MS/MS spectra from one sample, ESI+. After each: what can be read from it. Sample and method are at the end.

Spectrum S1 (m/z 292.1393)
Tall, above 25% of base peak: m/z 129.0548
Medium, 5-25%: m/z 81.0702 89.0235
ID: The ion is C12H22NO7+. Likely class: Carboxylic acids and derivatives. It comes off at 510 s.
Fragment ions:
  m/z 129.0548 C6H9O3+
  m/z 89.0235 C3H5O3+
  m/z 81.0702 C6H9+

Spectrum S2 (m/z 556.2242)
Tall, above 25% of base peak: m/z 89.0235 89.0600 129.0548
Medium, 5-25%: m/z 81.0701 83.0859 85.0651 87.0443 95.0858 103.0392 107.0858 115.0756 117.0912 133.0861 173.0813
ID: Ion formula probably C22H38NO15+. It comes off at 571 s.
Fragment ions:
  m/z 173.0813 C8H13O4+
  m/z 129.0548 C6H9O3+
  m/z 117.0912 C6H13O2+
  m/z 115.0756 C6H11O2+
  m/z 107.0858 C8H11+
  m/z 103.0392 C4H7O3+
  m/z 95.0858 C7H11+
  m/z 89.0600 C4H9O2+
  m/z 89.0235 C3H5O3+
  m/z 87.0443 C4H7O2+
  m/z 85.0651 C5H9O+
  m/z 83.0859 C6H11+
  m/z 81.0701 C6H9+

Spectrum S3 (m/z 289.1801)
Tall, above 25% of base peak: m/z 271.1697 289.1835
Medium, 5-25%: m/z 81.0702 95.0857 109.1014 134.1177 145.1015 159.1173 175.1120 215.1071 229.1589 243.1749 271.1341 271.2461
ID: Unassigned. It comes off at 557 s.

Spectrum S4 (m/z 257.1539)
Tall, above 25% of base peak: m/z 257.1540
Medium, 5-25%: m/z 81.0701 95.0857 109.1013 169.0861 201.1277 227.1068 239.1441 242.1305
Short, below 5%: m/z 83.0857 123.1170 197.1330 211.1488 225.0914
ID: The ion is C17H21O2+. It comes off at 598 s.
Fragment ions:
  m/z 257.1540 C17H21O2+ (precursor)
  m/z 242.1305 C16H18O2+•
  m/z 239.1441 C17H19O+ loss of H2O
  m/z 227.1068 C15H15O2+ loss of C2H6
  m/z 211.1488 C16H19+ loss of CH2O2
  m/z 201.1277 C14H17O+ loss of C3H4O
  m/z 197.1330 C15H17+ loss of C2H4O2
  m/z 123.1170 C9H15+
  m/z 109.1013 C8H13+
  m/z 95.0857 C7H11+
  m/z 83.0857 C6H11+
  m/z 81.0701 C6H9+

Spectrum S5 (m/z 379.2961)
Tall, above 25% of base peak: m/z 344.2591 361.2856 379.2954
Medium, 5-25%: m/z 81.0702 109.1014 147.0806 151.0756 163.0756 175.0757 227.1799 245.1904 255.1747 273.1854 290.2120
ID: C22H39N2O3+; most likely C22H38N2O3 as [M+H]+. No structure assigned. It comes off at 511 s.
Fragment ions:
  m/z 379.2954 C22H39N2O3+ (precursor)
  m/z 361.2856 C22H37N2O2+ loss of H2O
  m/z 344.2591 C22H34NO2+ loss of H2O + NH3
  m/z 290.2120 C18H28NO2+ loss of C4H11NO
  m/z 245.1904 C17H25O+
  m/z 175.0757 C11H11O2+
  m/z 163.0756 C10H11O2+
  m/z 151.0756 C9H11O2+
  m/z 147.0806 C10H11O+
  m/z 109.1014 C8H13+
  m/z 81.0702 C6H9+

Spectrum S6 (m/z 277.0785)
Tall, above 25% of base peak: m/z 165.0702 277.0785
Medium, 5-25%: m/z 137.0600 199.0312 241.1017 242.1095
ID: The ion is C19H14Cl+. It comes off at 532 s.
Fragment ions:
  m/z 277.0785 C19H14Cl+ (precursor)
  m/z 242.1095 C19H14+•
  m/z 241.1017 C19H13+ loss of HCl
  m/z 199.0312 C13H8Cl+ loss of C6H6
  m/z 165.0702 C13H9+

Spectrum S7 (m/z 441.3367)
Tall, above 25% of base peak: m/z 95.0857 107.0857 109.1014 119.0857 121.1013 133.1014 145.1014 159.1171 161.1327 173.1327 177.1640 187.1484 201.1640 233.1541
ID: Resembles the [M+H-2H2O]+ spectrum of Obeticholic acid (CCC1C(O)C2C3CCC(C(C)CCC(=O)O)C3(C)CCC2C2(C)CCC(O)CC12, m/z 385.3101); the precursor differs by +C3H4O. 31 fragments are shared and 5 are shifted. Ion formula C29H45O3+. The scaffold is a hypothesis. It comes off at 597 s.
Fragment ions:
  m/z 233.1541 C15H21O2+
  m/z 201.1640 C15H21+
  m/z 187.1484 C14H19+
  m/z 177.1640 C13H21+
  m/z 173.1327 C13H17+
  m/z 161.1327 C12H17+
  m/z 159.1171 C12H15+
  m/z 145.1014 C11H13+
  m/z 121.1013 C9H13+
  m/z 119.0857 C9H11+
  m/z 109.1014 C8H13+
  m/z 107.0857 C8H11+
  m/z 95.0857 C7H11+

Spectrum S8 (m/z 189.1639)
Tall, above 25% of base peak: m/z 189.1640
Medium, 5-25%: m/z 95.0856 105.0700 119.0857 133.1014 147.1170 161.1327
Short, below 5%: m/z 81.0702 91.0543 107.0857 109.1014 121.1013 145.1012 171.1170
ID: The ion is C14H21+. It comes off at 579 s.
Fragment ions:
  m/z 189.1640 C14H21+ (precursor)
  m/z 161.1327 C12H17+ loss of C2H4
  m/z 147.1170 C11H15+ loss of C3H6
  m/z 145.1012 C11H13+ loss of C3H8
  m/z 121.1013 C9H13+ loss of C5H8
  m/z 119.0857 C9H11+ loss of C5H10
  m/z 109.1014 C8H13+ loss of C6H8
  m/z 107.0857 C8H11+ loss of C6H10
  m/z 105.0700 C8H9+ loss of C6H12
  m/z 95.0856 C7H11+ loss of C7H10
  m/z 91.0543 C7H7+ loss of C7H14
  m/z 81.0702 C6H9+

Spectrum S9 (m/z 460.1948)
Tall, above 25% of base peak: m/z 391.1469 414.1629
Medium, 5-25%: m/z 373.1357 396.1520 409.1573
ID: Not annotated. It comes off at 553 s.

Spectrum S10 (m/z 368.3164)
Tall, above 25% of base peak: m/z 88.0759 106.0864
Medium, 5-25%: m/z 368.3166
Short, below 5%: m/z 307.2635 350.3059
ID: [M+H]+ of FA 18:2 amide of diethanolamine, C22H41NO3. It comes off at 592 s.
Fragment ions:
  m/z 368.3166 C22H42NO3+ (precursor)
  m/z 350.3059 C22H40NO2+ loss of H2O
  m/z 307.2635 C20H35O2+ loss of C2H7NO
  m/z 106.0864 C4H12NO2+
  m/z 88.0759 C4H10NO+

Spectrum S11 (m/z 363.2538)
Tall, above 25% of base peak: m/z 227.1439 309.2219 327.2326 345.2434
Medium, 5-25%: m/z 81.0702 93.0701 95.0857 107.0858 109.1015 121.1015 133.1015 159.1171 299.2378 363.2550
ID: The ion is C22H35O4+. It comes off at 537 s.
Fragment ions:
  m/z 363.2550 C22H35O4+ (precursor)
  m/z 345.2434 C22H33O3+ loss of H2O
  m/z 327.2326 C22H31O2+ loss of 2 H2O
  m/z 309.2219 C22H29O+ loss of 3 H2O
  m/z 299.2378 C21H31O+ loss of CH2O2 + H2O
  m/z 159.1171 C12H15+
  m/z 121.1015 C9H13+
  m/z 109.1015 C8H13+
  m/z 107.0858 C8H11+
  m/z 95.0857 C7H11+
  m/z 93.0701 C7H9+
  m/z 81.0702 C6H9+
Ranked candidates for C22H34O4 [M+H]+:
  CC1C(=O)OC2CC3C4CCC5CC(O)C(O)CC5(C)C4CCC3(C)C21 6%
  CC(C(=O)O)C1CCC2C3CCC4CC(O)CCC4(C)C3C(=O)CC12C 4%
  something else 90%

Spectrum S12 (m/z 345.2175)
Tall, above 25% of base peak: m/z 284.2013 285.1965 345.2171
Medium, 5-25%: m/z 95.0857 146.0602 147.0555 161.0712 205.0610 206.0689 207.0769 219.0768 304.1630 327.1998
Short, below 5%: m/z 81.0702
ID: C20H29N2O3+; most likely C20H28N2O3 as [M+H]+. No structure assigned. It comes off at 545 s.
Fragment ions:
  m/z 345.2171 C20H29N2O3+ (precursor)
  m/z 285.1965 C18H25N2O+ loss of C2H4O2
  m/z 284.2013 C19H26NO+ loss of CH3NO2
  m/z 219.0768 C11H11N2O3+
  m/z 207.0769 C10H11N2O3+
  m/z 206.0689 C10H10N2O3+•
  m/z 205.0610 C10H9N2O3+
  m/z 161.0712 C9H9N2O+
  m/z 147.0555 C8H7N2O+
  m/z 146.0602 C9H8NO+
  m/z 95.0857 C7H11+
  m/z 81.0702 C6H9+

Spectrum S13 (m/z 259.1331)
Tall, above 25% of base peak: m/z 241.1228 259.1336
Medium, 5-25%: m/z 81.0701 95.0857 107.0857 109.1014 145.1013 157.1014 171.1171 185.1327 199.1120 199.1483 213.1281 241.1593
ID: The ion is C16H19O3+. It comes off at 548 s.
Fragment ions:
  m/z 259.1336 C16H19O3+ (precursor)
  m/z 241.1228 C16H17O2+ loss of H2O
  m/z 213.1281 C15H17O+ loss of CH2O2
  m/z 199.1120 C14H15O+ loss of C2H4O2
  m/z 185.1327 C14H17+ loss of C2H2O3
  m/z 171.1171 C13H15+ loss of C3H4O3
  m/z 157.1014 C12H13+
  m/z 145.1013 C11H13+
  m/z 109.1014 C8H13+
  m/z 107.0857 C8H11+
  m/z 95.0857 C7H11+
  m/z 81.0701 C6H9+

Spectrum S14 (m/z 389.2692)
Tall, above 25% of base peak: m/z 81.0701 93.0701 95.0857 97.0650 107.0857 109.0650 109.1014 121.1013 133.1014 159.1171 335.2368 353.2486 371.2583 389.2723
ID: Best formula C24H36O4 as [M+H]+; not identified further. It comes off at 561 s.
Fragment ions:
  m/z 389.2723 C24H37O4+ (precursor)
  m/z 371.2583 C24H35O3+ loss of H2O
  m/z 353.2486 C24H33O2+ loss of 2 H2O
  m/z 335.2368 C24H31O+ loss of 3 H2O
  m/z 159.1171 C12H15+
  m/z 121.1013 C9H13+
  m/z 109.1014 C8H13+
  m/z 109.0650 C7H9O+
  m/z 107.0857 C8H11+
  m/z 97.0650 C6H9O+
  m/z 95.0857 C7H11+
  m/z 93.0701 C7H9+
  m/z 81.0701 C6H9+

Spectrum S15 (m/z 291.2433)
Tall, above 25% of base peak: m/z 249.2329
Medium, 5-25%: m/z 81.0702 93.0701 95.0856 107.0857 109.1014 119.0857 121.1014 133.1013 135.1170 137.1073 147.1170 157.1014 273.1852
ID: The ion is C18H31N2O+. Another ion of the same compound would help confirm this. It comes off at 564 s.
Fragment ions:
  m/z 249.2329 C16H29N2+ loss of C2H2O
  m/z 157.1014 C12H13+
  m/z 147.1170 C11H15+
  m/z 137.1073 C8H13N2+
  m/z 135.1170 C10H15+
  m/z 121.1014 C9H13+
  m/z 119.0857 C9H11+
  m/z 109.1014 C8H13+
  m/z 107.0857 C8H11+
  m/z 95.0856 C7H11+
  m/z 93.0701 C7H9+
  m/z 81.0702 C6H9+

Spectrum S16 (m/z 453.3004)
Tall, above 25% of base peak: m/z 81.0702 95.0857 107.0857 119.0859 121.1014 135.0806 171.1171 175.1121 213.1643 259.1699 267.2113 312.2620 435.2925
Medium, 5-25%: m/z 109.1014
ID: The ion is C29H41O4+. It comes off at 587 s.
Fragment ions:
  m/z 267.2113 C20H27+
  m/z 259.1699 C17H23O2+
  m/z 213.1643 C16H21+
  m/z 175.1121 C12H15O+
  m/z 171.1171 C13H15+
  m/z 135.0806 C9H11O+
  m/z 121.1014 C9H13+
  m/z 119.0859 C9H11+
  m/z 109.1014 C8H13+
  m/z 107.0857 C8H11+
  m/z 95.0857 C7H11+
  m/z 81.0702 C6H9+

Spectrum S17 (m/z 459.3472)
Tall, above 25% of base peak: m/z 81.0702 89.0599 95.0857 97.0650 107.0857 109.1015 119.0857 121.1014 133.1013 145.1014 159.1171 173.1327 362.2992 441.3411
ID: The ion is C29H47O4+. It comes off at 573 s.
Fragment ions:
  m/z 173.1327 C13H17+
  m/z 159.1171 C12H15+
  m/z 145.1014 C11H13+
  m/z 121.1014 C9H13+
  m/z 119.0857 C9H11+
  m/z 109.1015 C8H13+
  m/z 107.0857 C8H11+
  m/z 97.0650 C6H9O+
  m/z 95.0857 C7H11+
  m/z 81.0702 C6H9+

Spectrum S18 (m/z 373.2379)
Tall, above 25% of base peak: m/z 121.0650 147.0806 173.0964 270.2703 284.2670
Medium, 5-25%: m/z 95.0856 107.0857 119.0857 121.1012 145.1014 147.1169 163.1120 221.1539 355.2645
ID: C23H33O4+; most likely C23H32O4 as [M+H]+. No structure assigned. Likely class: Steroids and steroid derivatives. It comes off at 585 s.
Fragment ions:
  m/z 221.1539 C14H21O2+
  m/z 173.0964 C12H13O+
  m/z 163.1120 C11H15O+
  m/z 147.1169 C11H15+
  m/z 147.0806 C10H11O+
  m/z 145.1014 C11H13+
  m/z 121.1012 C9H13+
  m/z 121.0650 C8H9O+
  m/z 119.0857 C9H11+
  m/z 107.0857 C8H11+
  m/z 95.0856 C7H11+

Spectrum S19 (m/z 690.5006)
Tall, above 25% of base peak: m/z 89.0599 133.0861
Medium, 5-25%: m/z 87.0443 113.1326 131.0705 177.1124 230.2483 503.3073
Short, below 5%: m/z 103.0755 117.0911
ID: C33H72NO13+; most likely C33H68O13 as [M+NH4]+. No structure assigned. It comes off at 594 s.
Fragment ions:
  m/z 503.3073 C22H47O12+
  m/z 230.2483 C14H32NO+
  m/z 177.1124 C8H17O4+
  m/z 131.0705 C6H11O3+
  m/z 117.0911 C6H13O2+
  m/z 113.1326 C8H17+
  m/z 103.0755 C5H11O2+
  m/z 89.0599 C4H9O2+
  m/z 87.0443 C4H7O2+
Ranked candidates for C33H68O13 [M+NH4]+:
  CCCCCCCCCOCCOCCOCCOCCOCCOCCOCCOCCOCCOCCOCCOCCO 53%
  something else 47%

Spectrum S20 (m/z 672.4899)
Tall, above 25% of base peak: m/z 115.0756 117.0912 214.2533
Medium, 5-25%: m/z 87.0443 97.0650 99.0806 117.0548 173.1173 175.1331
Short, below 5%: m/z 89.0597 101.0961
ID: The ion is C33H70NO12+. It comes off at 586 s.
Fragment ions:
  m/z 214.2533 C14H32N+
  m/z 175.1331 C9H19O3+
  m/z 173.1173 C9H17O3+
  m/z 117.0912 C6H13O2+
  m/z 117.0548 C5H9O3+
  m/z 115.0756 C6H11O2+
  m/z 101.0961 C6H13O+
  m/z 99.0806 C6H11O+
  m/z 97.0650 C6H9O+
  m/z 89.0597 C4H9O2+
  m/z 87.0443 C4H7O2+

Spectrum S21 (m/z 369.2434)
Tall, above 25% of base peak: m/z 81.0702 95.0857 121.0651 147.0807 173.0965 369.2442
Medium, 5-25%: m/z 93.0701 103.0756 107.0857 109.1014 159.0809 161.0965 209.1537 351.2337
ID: The ion is C24H33O3+. It comes off at 535 s.
Fragment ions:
  m/z 369.2442 C24H33O3+ (precursor)
  m/z 209.1537 C13H21O2+
  m/z 173.0965 C12H13O+
  m/z 161.0965 C11H13O+
  m/z 159.0809 C11H11O+
  m/z 147.0807 C10H11O+
  m/z 121.0651 C8H9O+
  m/z 109.1014 C8H13+
  m/z 107.0857 C8H11+
  m/z 103.0756 C5H11O2+
  m/z 95.0857 C7H11+
  m/z 93.0701 C7H9+
  m/z 81.0702 C6H9+

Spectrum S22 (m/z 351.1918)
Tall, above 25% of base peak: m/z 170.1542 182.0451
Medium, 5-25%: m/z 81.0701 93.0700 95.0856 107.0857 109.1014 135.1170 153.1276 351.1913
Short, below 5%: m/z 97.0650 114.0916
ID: C18H27N2O5+; most likely C18H26N2O5 as [M+H]+. No structure assigned. It comes off at 596 s.
Fragment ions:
  m/z 351.1913 C18H27N2O5+ (precursor)
  m/z 182.0451 C8H8NO4+
  m/z 170.1542 C10H20NO+
  m/z 153.1276 C10H17O+
  m/z 135.1170 C10H15+
  m/z 114.0916 C6H12NO+
  m/z 109.1014 C8H13+
  m/z 107.0857 C8H11+
  m/z 97.0650 C6H9O+
  m/z 95.0856 C7H11+
  m/z 93.0700 C7H9+
  m/z 81.0701 C6H9+
Ranked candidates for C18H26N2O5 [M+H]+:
  COc1cc(CNC(=O)CCCCC=CC(C)C)cc([N+](=O)[O-])c1O (in silico) 10%
  something else 90%

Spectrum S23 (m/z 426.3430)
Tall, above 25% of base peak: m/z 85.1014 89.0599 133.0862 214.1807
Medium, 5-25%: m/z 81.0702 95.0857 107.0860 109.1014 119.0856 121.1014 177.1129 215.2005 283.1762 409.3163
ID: The ion is C21H48NO7+. It comes off at 595 s.
Fragment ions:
  m/z 409.3163 C21H45O7+ loss of NH3
  m/z 283.1762 C12H27O7+
  m/z 215.2005 C13H27O2+
  m/z 214.1807 C12H24NO2+
  m/z 177.1129 C8H17O4+
  m/z 121.1014 C9H13+
  m/z 119.0856 C9H11+
  m/z 109.1014 C8H13+
  m/z 107.0860 C8H11+
  m/z 95.0857 C7H11+
  m/z 89.0599 C4H9O2+
  m/z 85.1014 C6H13+
  m/z 81.0702 C6H9+

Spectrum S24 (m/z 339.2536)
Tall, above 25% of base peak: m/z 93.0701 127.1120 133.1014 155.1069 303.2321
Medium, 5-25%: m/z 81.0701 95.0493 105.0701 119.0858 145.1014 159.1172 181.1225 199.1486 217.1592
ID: The ion is C20H35O4+. It comes off at 540 s.
Fragment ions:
  m/z 303.2321 C20H31O2+ loss of 2 H2O
  m/z 181.1225 C11H17O2+
  m/z 159.1172 C12H15+
  m/z 155.1069 C9H15O2+
  m/z 145.1014 C11H13+
  m/z 127.1120 C8H15O+
  m/z 119.0858 C9H11+
  m/z 105.0701 C8H9+
  m/z 95.0493 C6H7O+
  m/z 93.0701 C7H9+
  m/z 81.0701 C6H9+

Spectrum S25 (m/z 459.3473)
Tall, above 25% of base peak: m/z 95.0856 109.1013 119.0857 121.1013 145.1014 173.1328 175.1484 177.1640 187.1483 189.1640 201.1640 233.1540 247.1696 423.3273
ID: C29H47O4+; most likely C29H46O4 as [M+H]+. No structure assigned. It comes off at 596 s.
Fragment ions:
  m/z 423.3273 C29H43O2+ loss of 2 H2O
  m/z 247.1696 C16H23O2+
  m/z 233.1540 C15H21O2+
  m/z 201.1640 C15H21+
  m/z 189.1640 C14H21+
  m/z 187.1483 C14H19+
  m/z 177.1640 C13H21+
  m/z 175.1484 C13H19+
  m/z 173.1328 C13H17+
  m/z 145.1014 C11H13+
  m/z 121.1013 C9H13+
  m/z 119.0857 C9H11+
  m/z 109.1013 C8H13+
  m/z 95.0856 C7H11+

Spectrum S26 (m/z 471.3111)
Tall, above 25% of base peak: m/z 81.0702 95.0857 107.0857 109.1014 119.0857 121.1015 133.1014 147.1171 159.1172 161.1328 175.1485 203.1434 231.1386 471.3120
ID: Level 4: C29H43O5+. It comes off at 564 s.
Fragment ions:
  m/z 471.3120 C29H43O5+ (precursor)
  m/z 231.1386 C15H19O2+
  m/z 203.1434 C14H19O+
  m/z 175.1485 C13H19+
  m/z 161.1328 C12H17+
  m/z 159.1172 C12H15+
  m/z 147.1171 C11H15+
  m/z 121.1015 C9H13+
  m/z 119.0857 C9H11+
  m/z 109.1014 C8H13+
  m/z 107.0857 C8H11+
  m/z 95.0857 C7H11+
  m/z 81.0702 C6H9+

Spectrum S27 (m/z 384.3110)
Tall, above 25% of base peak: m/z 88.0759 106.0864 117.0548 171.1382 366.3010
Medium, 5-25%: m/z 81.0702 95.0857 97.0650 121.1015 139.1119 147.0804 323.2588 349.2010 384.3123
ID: The ion is C22H42NO4+. It comes off at 592 s.
Fragment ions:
  m/z 384.3123 C22H42NO4+ (precursor)
  m/z 366.3010 C22H40NO3+ loss of H2O
  m/z 323.2588 C20H35O3+ loss of C2H7NO
  m/z 171.1382 C10H19O2+
  m/z 147.0804 C10H11O+
  m/z 139.1119 C9H15O+
  m/z 121.1015 C9H13+
  m/z 117.0548 C5H9O3+
  m/z 106.0864 C4H12NO2+
  m/z 97.0650 C6H9O+
  m/z 95.0857 C7H11+
  m/z 88.0759 C4H10NO+
  m/z 81.0702 C6H9+

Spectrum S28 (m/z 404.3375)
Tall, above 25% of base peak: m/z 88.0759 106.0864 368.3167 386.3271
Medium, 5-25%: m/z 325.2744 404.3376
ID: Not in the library, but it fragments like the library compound (CC(CCC(=O)N(CCO)CCO)C1CCC2C3CCC4CC(O)CCC4(C)C3CC(O)C12C) offset by -76.0313 = -C6H4. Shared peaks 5, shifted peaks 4. Likely C22H45NO5, observed as [M+H]+. The link is tentative. It comes off at 548 s.
Fragment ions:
  m/z 404.3376 C22H46NO5+ (precursor)
  m/z 386.3271 C22H44NO4+ loss of H2O
  m/z 368.3167 C22H42NO3+ loss of 2 H2O
  m/z 106.0864 C4H12NO2+
  m/z 88.0759 C4H10NO+

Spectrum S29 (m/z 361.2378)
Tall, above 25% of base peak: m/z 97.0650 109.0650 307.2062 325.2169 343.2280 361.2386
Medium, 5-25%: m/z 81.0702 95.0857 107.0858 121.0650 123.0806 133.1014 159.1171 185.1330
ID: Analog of Testololactone (CC12CCC3C(CC=C4CC(=O)CCC43C)C1CCC(=O)O2); mass difference +58.0419, +C3H6O. (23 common, 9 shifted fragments) So [M+H]+ of C22H32O4. The scaffold is a hypothesis. It comes off at 524 s.
Fragment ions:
  m/z 361.2386 C22H33O4+ (precursor)
  m/z 343.2280 C22H31O3+ loss of H2O
  m/z 325.2169 C22H29O2+ loss of 2 H2O
  m/z 307.2062 C22H27O+ loss of 3 H2O
  m/z 185.1330 C14H17+
  m/z 159.1171 C12H15+
  m/z 123.0806 C8H11O+
  m/z 121.0650 C8H9O+
  m/z 109.0650 C7H9O+
  m/z 107.0858 C8H11+
  m/z 97.0650 C6H9O+
  m/z 95.0857 C7H11+
  m/z 81.0702 C6H9+

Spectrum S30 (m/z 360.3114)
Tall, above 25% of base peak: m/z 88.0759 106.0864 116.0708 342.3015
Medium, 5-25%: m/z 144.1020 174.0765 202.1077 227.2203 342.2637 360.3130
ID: C20H42NO4+; most likely C20H41NO4 as [M+H]+. No structure assigned. It comes off at 550 s.
Fragment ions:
  m/z 360.3130 C20H42NO4+ (precursor)
  m/z 342.3015 C20H40NO3+ loss of H2O
  m/z 144.1020 C7H14NO2+
  m/z 116.0708 C5H10NO2+
  m/z 106.0864 C4H12NO2+
  m/z 88.0759 C4H10NO+
Ranked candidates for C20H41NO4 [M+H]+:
  16-hydroxy-N,N-bis(2-hydroxyethyl)hexadecanamide, O=C(CCCCCCCCCCCCCCCO)N(CCO)CCO 51%
  something else 49%

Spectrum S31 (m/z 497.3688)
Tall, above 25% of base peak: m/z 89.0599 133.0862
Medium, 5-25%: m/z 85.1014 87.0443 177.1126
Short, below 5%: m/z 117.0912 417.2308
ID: C25H53O9+; most likely C25H52O9 as [M+H]+. No structure assigned. It comes off at 600 s.
Fragment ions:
  m/z 177.1126 C8H17O4+
  m/z 117.0912 C6H13O2+
  m/z 89.0599 C4H9O2+
  m/z 87.0443 C4H7O2+
  m/z 85.1014 C6H13+
Ranked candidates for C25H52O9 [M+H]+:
  CCCCCCCCCOCCOCCOCCOCCOCCOCCOCCOCCO 30%
  CC(C)CCCCCCOCCOCCOCCOCCOCCOCCOCCOCCO (in silico) 3%
  something else 67%

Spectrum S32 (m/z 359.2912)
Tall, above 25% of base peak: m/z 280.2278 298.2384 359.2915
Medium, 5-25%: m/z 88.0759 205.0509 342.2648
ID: C19H39N2O4+; most likely C19H38N2O4 as [M+H]+. No structure assigned. It comes off at 530 s.
Fragment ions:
  m/z 359.2915 C19H39N2O4+ (precursor)
  m/z 342.2648 C19H36NO4+ loss of NH3
  m/z 298.2384 C17H32NO3+ loss of C2H7NO
  m/z 280.2278 C17H30NO2+ loss of C2H9NO2
  m/z 88.0759 C4H10NO+

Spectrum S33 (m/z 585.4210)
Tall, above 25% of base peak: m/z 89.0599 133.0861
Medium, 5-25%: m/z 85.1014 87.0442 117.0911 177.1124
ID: The ion is C29H61O11+. It comes off at 599 s.
Fragment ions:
  m/z 177.1124 C8H17O4+
  m/z 117.0911 C6H13O2+
  m/z 89.0599 C4H9O2+
  m/z 87.0442 C4H7O2+
  m/z 85.1014 C6H13+

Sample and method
Source given for the study: environmental samples
Mass spectrometer: Q Exactive
Study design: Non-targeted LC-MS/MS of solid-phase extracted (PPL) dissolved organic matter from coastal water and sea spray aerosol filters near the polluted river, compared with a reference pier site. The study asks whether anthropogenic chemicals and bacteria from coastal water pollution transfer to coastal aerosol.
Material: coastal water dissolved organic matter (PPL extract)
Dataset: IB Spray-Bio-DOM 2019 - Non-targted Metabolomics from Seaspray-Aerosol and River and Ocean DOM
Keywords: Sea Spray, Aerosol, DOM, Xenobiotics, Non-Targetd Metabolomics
